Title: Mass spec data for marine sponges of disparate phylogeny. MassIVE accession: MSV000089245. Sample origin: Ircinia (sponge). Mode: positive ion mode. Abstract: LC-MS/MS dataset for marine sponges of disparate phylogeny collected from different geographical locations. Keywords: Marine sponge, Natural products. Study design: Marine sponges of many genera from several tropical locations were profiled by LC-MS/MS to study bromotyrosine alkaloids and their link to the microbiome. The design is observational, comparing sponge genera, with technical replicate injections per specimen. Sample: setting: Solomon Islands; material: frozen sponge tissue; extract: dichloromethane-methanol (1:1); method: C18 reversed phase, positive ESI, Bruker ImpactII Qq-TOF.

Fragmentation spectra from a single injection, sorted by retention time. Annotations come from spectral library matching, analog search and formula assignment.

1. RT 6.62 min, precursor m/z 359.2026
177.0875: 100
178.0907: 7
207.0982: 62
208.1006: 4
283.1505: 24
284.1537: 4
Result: The ion is C14H27N6O5+.
Annotated peaks: 207.0982 = C7H15N2O5+ (C7H12N4 lost); 283.1505 = C11H19N6O3+ (C3H8O2 lost)
Possible structures for C14H28N6O6 [M+H-H2O]+ (probability): COCN(CO)c1nc(N(COC)COC)nc(N(COC)COC)n1, p=0.30; none of these, p=0.70

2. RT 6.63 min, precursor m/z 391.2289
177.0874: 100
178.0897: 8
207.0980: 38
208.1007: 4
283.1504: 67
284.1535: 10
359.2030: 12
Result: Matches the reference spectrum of Hexa(methoxymethyl)melamine. Formula C15H30N6O6, ion [M+H]+, structure COCN(COC)c1nc(N(COC)COC)nc(N(COC)COC)n1.
Annotated peaks: 359.2030 = C14H27N6O5+ (CH4O lost)

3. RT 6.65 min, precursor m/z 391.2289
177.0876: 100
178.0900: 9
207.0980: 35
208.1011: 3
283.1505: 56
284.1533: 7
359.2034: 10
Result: [M+H]+, C15H30N6O6, COCN(COC)c1nc(N(COC)COC)nc(N(COC)COC)n1, Hexa(methoxymethyl)melamine [level 2].
Annotated peaks: 359.2034 = C14H27N6O5+ (CH4O lost)

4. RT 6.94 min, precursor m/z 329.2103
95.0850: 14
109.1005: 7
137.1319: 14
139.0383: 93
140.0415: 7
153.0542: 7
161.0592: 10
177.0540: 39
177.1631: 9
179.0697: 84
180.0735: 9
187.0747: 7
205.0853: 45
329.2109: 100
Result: The ion is C21H29O3+.
Annotated peaks: 95.0850 = C7H11+; 109.1005 = C8H13+; 139.0383 = C7H7O3+ (C14H22 lost); 153.0542 = C8H9O3+ (C13H20 lost); 161.0592 = C10H9O2+ (C11H20O lost); 177.0540 = C10H9O3+ (C11H20 lost); 179.0697 = C10H11O3+ (C11H18 lost); 187.0747 = C12H11O2+ (C9H18O lost); 205.0853 = C12H13O3+ (C9H16 lost); 329.2109 = precursor

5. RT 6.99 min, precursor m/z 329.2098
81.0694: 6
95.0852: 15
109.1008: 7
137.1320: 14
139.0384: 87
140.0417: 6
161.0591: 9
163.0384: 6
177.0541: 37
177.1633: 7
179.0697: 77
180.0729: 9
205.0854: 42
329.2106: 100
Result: The ion is C21H29O3+.
Annotated peaks: 81.0694 = C6H9+; 95.0852 = C7H11+; 109.1008 = C8H13+; 139.0384 = C7H7O3+ (C14H22 lost); 161.0591 = C10H9O2+ (C11H20O lost); 163.0384 = C9H7O3+ (C12H22 lost); 177.0541 = C10H9O3+ (C11H20 lost); 179.0697 = C10H11O3+ (C11H18 lost); 205.0854 = C12H13O3+ (C9H16 lost); 329.2106 = precursor

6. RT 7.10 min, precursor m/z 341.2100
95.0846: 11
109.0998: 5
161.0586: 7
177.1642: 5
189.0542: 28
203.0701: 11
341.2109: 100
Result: The ion is C22H29O3+.
Annotated peaks: 95.0846 = C7H11+; 109.0998 = C8H13+; 161.0586 = C10H9O2+ (C12H20O lost); 189.0542 = C11H9O3+ (C11H20 lost); 203.0701 = C12H11O3+ (C10H18 lost); 341.2109 = precursor
Possible structures for C22H28O3 [M+H]+ (probability): Piperochromenoic acid, CC(C)=CCCC(C)=CCCC1(C)C=Cc2cc(C(=O)O)ccc2O1, p=0.06; CC(C)=CCCC(C)=CCCC1(C)C=Cc2c(O)ccc(C=O)c2O1, p=0.05; CC(C)=CCCC(C)=CCCC(C)c1cc2cc3c(cc2o1)OCO3, p=0.03; none of these, p=0.86

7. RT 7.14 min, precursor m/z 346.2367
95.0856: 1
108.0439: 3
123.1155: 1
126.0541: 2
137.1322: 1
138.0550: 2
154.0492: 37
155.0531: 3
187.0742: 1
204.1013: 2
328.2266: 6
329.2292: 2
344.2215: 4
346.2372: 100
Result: C21H32NO3+; most likely C21H31NO3 as [M+H]+. No structure assigned.
Annotated peaks: 95.0856 = C7H11+; 108.0439 = C6H6NO+; 126.0541 = C6H8NO2+; 138.0550 = C7H8NO2+; 154.0492 = C7H8NO3+ (C14H24 lost); 204.1013 = C12H14NO2+ (C9H18O lost); 328.2266 = C21H30NO2+ (H2O lost); 346.2372 = precursor

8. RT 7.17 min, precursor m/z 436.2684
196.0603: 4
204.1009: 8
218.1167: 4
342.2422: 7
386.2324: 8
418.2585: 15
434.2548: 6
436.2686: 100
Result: C24H38NO6+; most likely C24H37NO6 as [M+H]+. No structure assigned.
Annotated peaks: 196.0603 = C9H10NO4+; 204.1009 = C12H14NO2+; 218.1167 = C13H16NO2+; 342.2422 = C22H32NO2+ (C2H6O4 lost); 386.2324 = C23H32NO4+ (CH6O2 lost); 418.2585 = C24H36NO5+ (H2O lost); 436.2686 = precursor

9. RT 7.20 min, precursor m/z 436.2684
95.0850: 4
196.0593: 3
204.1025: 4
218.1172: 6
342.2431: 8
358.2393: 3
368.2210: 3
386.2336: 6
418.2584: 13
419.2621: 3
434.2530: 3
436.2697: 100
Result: C24H38NO6+; most likely C24H37NO6 as [M+H]+. No structure assigned.
Annotated peaks: 95.0850 = C7H11+; 196.0593 = C9H10NO4+; 204.1025 = C12H14NO2+; 218.1172 = C13H16NO2+; 342.2431 = C22H32NO2+ (C2H6O4 lost); 358.2393 = C22H32NO3+ (C2H6O3 lost); 368.2210 = C23H30NO3+ (CH8O3 lost); 386.2336 = C23H32NO4+ (CH6O2 lost); 418.2584 = C24H36NO5+ (H2O lost); 436.2697 = precursor

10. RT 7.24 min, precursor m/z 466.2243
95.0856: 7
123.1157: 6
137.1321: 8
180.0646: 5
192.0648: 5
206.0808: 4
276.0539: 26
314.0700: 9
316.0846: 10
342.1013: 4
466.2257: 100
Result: C24H36NO6S+; most likely C24H35NO6S as [M+H]+. No structure assigned.
Annotated peaks: 95.0856 = C7H11+; 123.1157 = C9H15+; 180.0646 = C9H10NO3+; 192.0648 = C10H10NO3+; 206.0808 = C11H12NO3+; 276.0539 = C10H14NO6S+ (C14H22 lost); 314.0700 = C13H16NO6S+ (C11H20 lost); 316.0846 = C13H18NO6S+ (C11H18 lost); 342.1013 = C15H20NO6S+ (C9H16 lost); 466.2257 = precursor
Possible structures for C24H35NO6S [M+H]+ (probability): CC(=CCC1=C(O)C(=O)C=C(N(C)CCS(=O)(=O)O)C1=O)CCC1(C)CCC=C(C)C1C (in silico), p=0.10; none of these, p=0.90

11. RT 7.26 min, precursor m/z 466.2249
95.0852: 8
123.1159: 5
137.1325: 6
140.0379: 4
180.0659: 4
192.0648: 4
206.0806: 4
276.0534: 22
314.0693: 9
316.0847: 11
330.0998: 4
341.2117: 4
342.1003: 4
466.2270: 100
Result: C24H36NO6S+; most likely C24H35NO6S as [M+H]+. No structure assigned.
Annotated peaks: 95.0852 = C7H11+; 123.1159 = C9H15+; 140.0379 = C3H10NO3S+; 180.0659 = C9H10NO3+; 192.0648 = C10H10NO3+; 206.0806 = C11H12NO3+; 276.0534 = C10H14NO6S+ (C14H22 lost); 314.0693 = C13H16NO6S+ (C11H20 lost); 316.0847 = C13H18NO6S+ (C11H18 lost); 330.0998 = C14H20NO6S+ (C10H16 lost); 342.1003 = C15H20NO6S+ (C9H16 lost); 466.2270 = precursor
Possible structures for C24H35NO6S [M+H]+ (probability): CC(=CCC1=C(O)C(=O)C=C(N(C)CCS(=O)(=O)O)C1=O)CCC1(C)CCC=C(C)C1C (in silico), p=0.10; none of these, p=0.90

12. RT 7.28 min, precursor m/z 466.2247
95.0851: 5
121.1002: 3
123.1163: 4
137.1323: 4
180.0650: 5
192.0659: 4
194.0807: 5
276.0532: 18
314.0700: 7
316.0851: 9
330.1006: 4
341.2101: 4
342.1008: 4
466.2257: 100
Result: C24H36NO6S+; most likely C24H35NO6S as [M+H]+. No structure assigned.
Annotated peaks: 95.0851 = C7H11+; 121.1002 = C9H13+; 123.1163 = C9H15+; 180.0650 = C9H10NO3+; 192.0659 = C10H10NO3+; 194.0807 = C10H12NO3+; 276.0532 = C10H14NO6S+ (C14H22 lost); 314.0700 = C13H16NO6S+ (C11H20 lost); 316.0851 = C13H18NO6S+ (C11H18 lost); 330.1006 = C14H20NO6S+ (C10H16 lost); 341.2101 = C22H29O3+ (C2H7NO3S lost); 342.1008 = C15H20NO6S+ (C9H16 lost); 466.2257 = precursor
Possible structures for C24H35NO6S [M+H]+ (probability): CC(=CCC1=C(O)C(=O)C=C(N(C)CCS(=O)(=O)O)C1=O)CCC1(C)CCC=C(C)C1C (in silico), p=0.10; none of these, p=0.90

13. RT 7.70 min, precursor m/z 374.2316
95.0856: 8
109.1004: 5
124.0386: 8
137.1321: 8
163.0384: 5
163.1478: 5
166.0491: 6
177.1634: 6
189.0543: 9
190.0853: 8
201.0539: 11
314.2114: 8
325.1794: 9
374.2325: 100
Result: C22H32NO4+; most likely C22H31NO4 as [M+H]+. No structure assigned.
Annotated peaks: 95.0856 = C7H11+; 109.1004 = C8H13+; 124.0386 = C6H6NO2+; 163.0384 = C9H7O3+; 163.1478 = C12H19+; 166.0491 = C8H8NO3+; 189.0543 = C11H9O3+ (C11H23NO lost); 190.0853 = C11H12NO2+ (C11H20O2 lost); 201.0539 = C12H9O3+ (C10H23NO lost); 314.2114 = C20H28NO2+ (C2H4O2 lost); 325.1794 = C21H25O3+ (CH7NO lost); 374.2325 = precursor

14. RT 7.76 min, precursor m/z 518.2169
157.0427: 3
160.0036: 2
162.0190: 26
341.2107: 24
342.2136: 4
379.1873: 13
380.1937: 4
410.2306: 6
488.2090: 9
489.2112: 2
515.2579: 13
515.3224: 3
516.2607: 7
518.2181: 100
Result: C25H37NNaO7S+; most likely C25H37NO7S as [M+Na]+. No structure assigned.
Annotated peaks: 488.2090 = C24H35NNaO6S+ (CH2O lost); 518.2181 = precursor

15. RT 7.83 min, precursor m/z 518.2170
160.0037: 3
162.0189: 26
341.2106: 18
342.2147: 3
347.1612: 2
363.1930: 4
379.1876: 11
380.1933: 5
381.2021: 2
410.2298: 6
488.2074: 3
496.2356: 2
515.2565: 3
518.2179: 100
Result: C25H37NNaO7S+; most likely C25H37NO7S as [M+Na]+. No structure assigned.
Annotated peaks: 381.2021 = C22H30NaO4+ (C3H7NO3S lost); 488.2074 = C24H35NNaO6S+ (CH2O lost); 518.2179 = precursor

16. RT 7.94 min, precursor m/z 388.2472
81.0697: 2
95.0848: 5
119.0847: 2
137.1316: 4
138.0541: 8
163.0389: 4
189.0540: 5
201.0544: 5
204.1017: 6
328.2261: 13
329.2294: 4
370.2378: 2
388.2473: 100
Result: The ion is C23H34NO4+.
Annotated peaks: 81.0697 = C6H9+; 95.0848 = C7H11+; 119.0847 = C9H11+; 138.0541 = C7H8NO2+; 163.0389 = C9H7O3+; 189.0540 = C11H9O3+ (C12H25NO lost); 201.0544 = C12H9O3+ (C11H25NO lost); 204.1017 = C12H14NO2+ (C11H20O2 lost); 328.2261 = C21H30NO2+ (C2H4O2 lost); 370.2378 = C23H32NO3+ (H2O lost); 388.2473 = precursor

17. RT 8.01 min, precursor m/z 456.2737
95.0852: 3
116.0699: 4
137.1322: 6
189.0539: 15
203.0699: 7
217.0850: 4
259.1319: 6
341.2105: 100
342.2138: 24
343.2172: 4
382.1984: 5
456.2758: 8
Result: The ion is C27H38NO5+.
Annotated peaks: 189.0539 = C11H9O3+; 203.0699 = C12H11O3+; 259.1319 = C16H19O3+ (C11H19NO2 lost); 341.2105 = C22H29O3+ (C5H9NO2 lost); 382.1984 = C23H28NO4+ (C4H10O lost); 456.2758 = precursor

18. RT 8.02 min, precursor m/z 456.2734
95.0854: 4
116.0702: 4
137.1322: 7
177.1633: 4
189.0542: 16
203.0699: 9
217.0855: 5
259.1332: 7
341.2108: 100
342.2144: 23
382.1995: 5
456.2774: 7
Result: The ion is C27H38NO5+.
Annotated peaks: 116.0702 = C5H10NO2+; 189.0542 = C11H9O3+; 203.0699 = C12H11O3+; 217.0855 = C13H13O3+; 259.1332 = C16H19O3+ (C11H19NO2 lost); 341.2108 = C22H29O3+ (C5H9NO2 lost); 382.1995 = C23H28NO4+ (C4H10O lost); 456.2774 = precursor

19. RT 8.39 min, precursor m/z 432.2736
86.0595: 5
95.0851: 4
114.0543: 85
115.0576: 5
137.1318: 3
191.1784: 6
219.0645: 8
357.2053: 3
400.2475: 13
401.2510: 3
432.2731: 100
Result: Ion formula probably C25H38NO5+.
Annotated peaks: 86.0595 = C4H8NO+; 95.0851 = C7H11+; 114.0543 = C5H8NO2+; 191.1784 = C14H23+; 219.0645 = C12H11O4+; 400.2475 = C24H34NO4+ (CH4O lost); 432.2731 = precursor

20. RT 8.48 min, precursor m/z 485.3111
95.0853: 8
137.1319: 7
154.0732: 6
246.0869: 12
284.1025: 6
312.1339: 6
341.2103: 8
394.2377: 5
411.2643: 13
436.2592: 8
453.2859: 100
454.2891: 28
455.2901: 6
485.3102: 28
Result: C27H41N4O4+; most likely C27H40N4O4 as [M+H]+. No structure assigned.
Annotated peaks: 95.0853 = C7H11+; 246.0869 = C12H12N3O3+; 284.1025 = C15H14N3O3+; 312.1339 = C17H18N3O3+ (C10H23NO lost); 341.2103 = C22H29O3+ (C5H12N4O lost); 394.2377 = C25H32NO3+ (C2H9N3O lost); 411.2643 = C25H35N2O3+ (C2H6N2O lost); 436.2592 = C26H34N3O3+ (CH7NO lost); 453.2859 = C26H37N4O3+ (CH4O lost); 485.3102 = precursor

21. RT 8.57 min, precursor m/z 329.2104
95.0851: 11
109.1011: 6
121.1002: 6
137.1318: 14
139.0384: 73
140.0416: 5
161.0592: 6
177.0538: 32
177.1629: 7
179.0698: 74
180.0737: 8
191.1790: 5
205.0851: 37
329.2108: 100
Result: The ion is C21H29O3+.
Annotated peaks: 95.0851 = C7H11+; 109.1011 = C8H13+; 121.1002 = C9H13+; 139.0384 = C7H7O3+ (C14H22 lost); 161.0592 = C10H9O2+ (C11H20O lost); 177.0538 = C10H9O3+ (C11H20 lost); 179.0698 = C10H11O3+ (C11H18 lost); 191.1790 = C14H23+ (C7H6O3 lost); 205.0851 = C12H13O3+ (C9H16 lost); 329.2108 = precursor

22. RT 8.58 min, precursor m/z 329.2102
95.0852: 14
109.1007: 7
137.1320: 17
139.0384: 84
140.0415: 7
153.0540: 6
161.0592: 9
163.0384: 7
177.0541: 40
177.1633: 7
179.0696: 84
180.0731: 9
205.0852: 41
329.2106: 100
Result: The ion is C21H29O3+.
Annotated peaks: 95.0852 = C7H11+; 109.1007 = C8H13+; 139.0384 = C7H7O3+ (C14H22 lost); 153.0540 = C8H9O3+ (C13H20 lost); 161.0592 = C10H9O2+ (C11H20O lost); 163.0384 = C9H7O3+ (C12H22 lost); 177.0541 = C10H9O3+ (C11H20 lost); 179.0696 = C10H11O3+ (C11H18 lost); 205.0852 = C12H13O3+ (C9H16 lost); 329.2106 = precursor

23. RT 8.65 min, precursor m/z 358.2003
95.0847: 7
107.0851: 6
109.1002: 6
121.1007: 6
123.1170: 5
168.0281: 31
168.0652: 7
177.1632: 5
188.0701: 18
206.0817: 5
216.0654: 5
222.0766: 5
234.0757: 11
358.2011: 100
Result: The ion is C21H28NO4+.
Annotated peaks: 95.0847 = C7H11+; 107.0851 = C8H11+; 109.1002 = C8H13+; 121.1007 = C9H13+; 123.1170 = C9H15+; 168.0281 = C7H6NO4+ (C14H22 lost); 168.0652 = C8H10NO3+ (C13H18O lost); 188.0701 = C11H10NO2+ (C10H18O2 lost); 206.0817 = C11H12NO3+ (C10H16O lost); 216.0654 = C12H10NO3+ (C9H18O lost); 222.0766 = C11H12NO4+ (C10H16 lost); 234.0757 = C12H12NO4+ (C9H16 lost); 358.2011 = precursor

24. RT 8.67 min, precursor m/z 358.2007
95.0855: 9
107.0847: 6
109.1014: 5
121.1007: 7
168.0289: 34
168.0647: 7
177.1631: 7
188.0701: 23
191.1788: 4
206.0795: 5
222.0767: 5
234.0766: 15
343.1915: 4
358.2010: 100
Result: The ion is C21H28NO4+.
Annotated peaks: 95.0855 = C7H11+; 107.0847 = C8H11+; 109.1014 = C8H13+; 121.1007 = C9H13+; 168.0289 = C7H6NO4+ (C14H22 lost); 168.0647 = C8H10NO3+ (C13H18O lost); 188.0701 = C11H10NO2+ (C10H18O2 lost); 191.1788 = C14H23+ (C7H5NO4 lost); 206.0795 = C11H12NO3+ (C10H16O lost); 222.0767 = C11H12NO4+ (C10H16 lost); 234.0766 = C12H12NO4+ (C9H16 lost); 358.2010 = precursor

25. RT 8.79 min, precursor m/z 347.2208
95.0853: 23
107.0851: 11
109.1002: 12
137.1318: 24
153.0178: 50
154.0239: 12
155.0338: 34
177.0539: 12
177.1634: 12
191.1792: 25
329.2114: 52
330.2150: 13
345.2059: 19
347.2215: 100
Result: C21H31O4+; most likely C21H30O4 as [M+H]+. No structure assigned.
Annotated peaks: 95.0853 = C7H11+; 107.0851 = C8H11+; 109.1002 = C8H13+; 153.0178 = C7H5O4+ (C14H26 lost); 155.0338 = C7H7O4+ (C14H24 lost); 177.0539 = C10H9O3+ (C11H22O lost); 191.1792 = C14H23+ (C7H8O4 lost); 329.2114 = C21H29O3+ (H2O lost); 347.2215 = precursor
Possible structures for C21H30O4 [M+H]+ (probability): CC1CCC2C(C)(C)CCCC2(C)C1=Cc1c(O)c(O)cc(O)c1O, p=0.07; CC1(C)CCCC2(C)C1CCC1(C)Oc3cc(O)c(O)cc3C(O)C12, p=0.07; none of these, p=0.86

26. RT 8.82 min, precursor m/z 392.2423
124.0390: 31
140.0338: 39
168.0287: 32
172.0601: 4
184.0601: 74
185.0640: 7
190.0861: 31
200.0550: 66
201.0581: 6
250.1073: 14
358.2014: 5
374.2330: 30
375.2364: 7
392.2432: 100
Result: Ion formula probably C22H34NO5+.
Annotated peaks: 124.0390 = C6H6NO2+; 140.0338 = C6H6NO3+; 168.0287 = C7H6NO4+; 172.0601 = C7H10NO4+; 184.0601 = C8H10NO4+; 190.0861 = C11H12NO2+; 200.0550 = C8H10NO5+ (C14H24 lost); 250.1073 = C13H16NO4+ (C9H18O lost); 358.2014 = C21H28NO4+ (CH6O lost); 374.2330 = C22H32NO4+ (H2O lost); 392.2432 = precursor

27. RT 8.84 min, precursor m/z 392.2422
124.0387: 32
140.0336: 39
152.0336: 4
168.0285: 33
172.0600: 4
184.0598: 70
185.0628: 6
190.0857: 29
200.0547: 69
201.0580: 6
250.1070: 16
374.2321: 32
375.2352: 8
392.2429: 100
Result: Ion formula probably C22H34NO5+.
Annotated peaks: 124.0387 = C6H6NO2+; 140.0336 = C6H6NO3+; 152.0336 = C7H6NO3+; 168.0285 = C7H6NO4+; 172.0600 = C7H10NO4+; 184.0598 = C8H10NO4+; 190.0857 = C11H12NO2+; 200.0547 = C8H10NO5+ (C14H24 lost); 250.1070 = C13H16NO4+ (C9H18O lost); 374.2321 = C22H32NO4+ (H2O lost); 392.2429 = precursor

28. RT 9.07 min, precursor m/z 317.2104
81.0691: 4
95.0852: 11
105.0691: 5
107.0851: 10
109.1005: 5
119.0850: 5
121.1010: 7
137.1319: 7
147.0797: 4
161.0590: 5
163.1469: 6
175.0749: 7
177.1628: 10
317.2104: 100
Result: The ion is C20H29O3+.
Annotated peaks: 81.0691 = C6H9+; 95.0852 = C7H11+; 105.0691 = C8H9+; 107.0851 = C8H11+; 109.1005 = C8H13+; 119.0850 = C9H11+ (C11H18O3 lost); 121.1010 = C9H13+ (C11H16O3 lost); 147.0797 = C10H11O+ (C10H18O2 lost); 161.0590 = C10H9O2+ (C10H20O lost); 163.1469 = C12H19+ (C8H10O3 lost); 175.0749 = C11H11O2+ (C9H18O lost); 317.2104 = precursor

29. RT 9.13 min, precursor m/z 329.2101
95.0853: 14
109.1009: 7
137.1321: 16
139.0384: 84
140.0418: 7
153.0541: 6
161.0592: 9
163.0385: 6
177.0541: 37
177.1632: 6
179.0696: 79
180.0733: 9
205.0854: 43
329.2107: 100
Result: The ion is C21H29O3+.
Annotated peaks: 95.0853 = C7H11+; 109.1009 = C8H13+; 139.0384 = C7H7O3+ (C14H22 lost); 153.0541 = C8H9O3+ (C13H20 lost); 161.0592 = C10H9O2+ (C11H20O lost); 163.0385 = C9H7O3+ (C12H22 lost); 177.0541 = C10H9O3+ (C11H20 lost); 179.0696 = C10H11O3+ (C11H18 lost); 205.0854 = C12H13O3+ (C9H16 lost); 329.2107 = precursor

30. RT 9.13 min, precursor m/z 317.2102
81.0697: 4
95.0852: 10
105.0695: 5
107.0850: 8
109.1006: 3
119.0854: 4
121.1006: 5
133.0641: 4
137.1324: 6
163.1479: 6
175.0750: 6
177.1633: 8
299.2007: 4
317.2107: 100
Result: The ion is C20H29O3+.
Annotated peaks: 81.0697 = C6H9+; 95.0852 = C7H11+; 105.0695 = C8H9+; 107.0850 = C8H11+; 109.1006 = C8H13+; 119.0854 = C9H11+ (C11H18O3 lost); 121.1006 = C9H13+ (C11H16O3 lost); 133.0641 = C9H9O+ (C11H20O2 lost); 163.1479 = C12H19+ (C8H10O3 lost); 175.0750 = C11H11O2+ (C9H18O lost); 299.2007 = C20H27O2+ (H2O lost); 317.2107 = precursor

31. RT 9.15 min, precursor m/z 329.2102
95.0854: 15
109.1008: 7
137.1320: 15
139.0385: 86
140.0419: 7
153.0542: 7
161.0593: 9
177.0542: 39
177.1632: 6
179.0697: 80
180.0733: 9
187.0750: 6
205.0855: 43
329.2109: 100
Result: The ion is C21H29O3+.
Annotated peaks: 95.0854 = C7H11+; 109.1008 = C8H13+; 139.0385 = C7H7O3+ (C14H22 lost); 153.0542 = C8H9O3+ (C13H20 lost); 161.0593 = C10H9O2+ (C11H20O lost); 177.0542 = C10H9O3+ (C11H20 lost); 179.0697 = C10H11O3+ (C11H18 lost); 187.0750 = C12H11O2+ (C9H18O lost); 205.0855 = C12H13O3+ (C9H16 lost); 329.2109 = precursor

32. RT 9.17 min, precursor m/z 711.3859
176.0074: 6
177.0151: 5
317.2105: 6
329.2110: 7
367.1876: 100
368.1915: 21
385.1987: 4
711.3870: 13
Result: The ion is C42H56NaO8+. Likely class: Prenol lipids.
Annotated peaks: 177.0151 = C7H6NaO4+; 711.3870 = precursor

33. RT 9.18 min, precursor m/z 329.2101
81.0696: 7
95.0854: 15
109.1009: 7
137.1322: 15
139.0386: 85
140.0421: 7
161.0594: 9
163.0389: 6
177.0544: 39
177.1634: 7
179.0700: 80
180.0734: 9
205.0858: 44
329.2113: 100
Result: The ion is C21H29O3+.
Annotated peaks: 81.0696 = C6H9+; 95.0854 = C7H11+; 109.1009 = C8H13+; 139.0386 = C7H7O3+ (C14H22 lost); 161.0594 = C10H9O2+ (C11H20O lost); 163.0389 = C9H7O3+ (C12H22 lost); 177.0544 = C10H9O3+ (C11H20 lost); 179.0700 = C10H11O3+ (C11H18 lost); 205.0858 = C12H13O3+ (C9H16 lost); 329.2113 = precursor
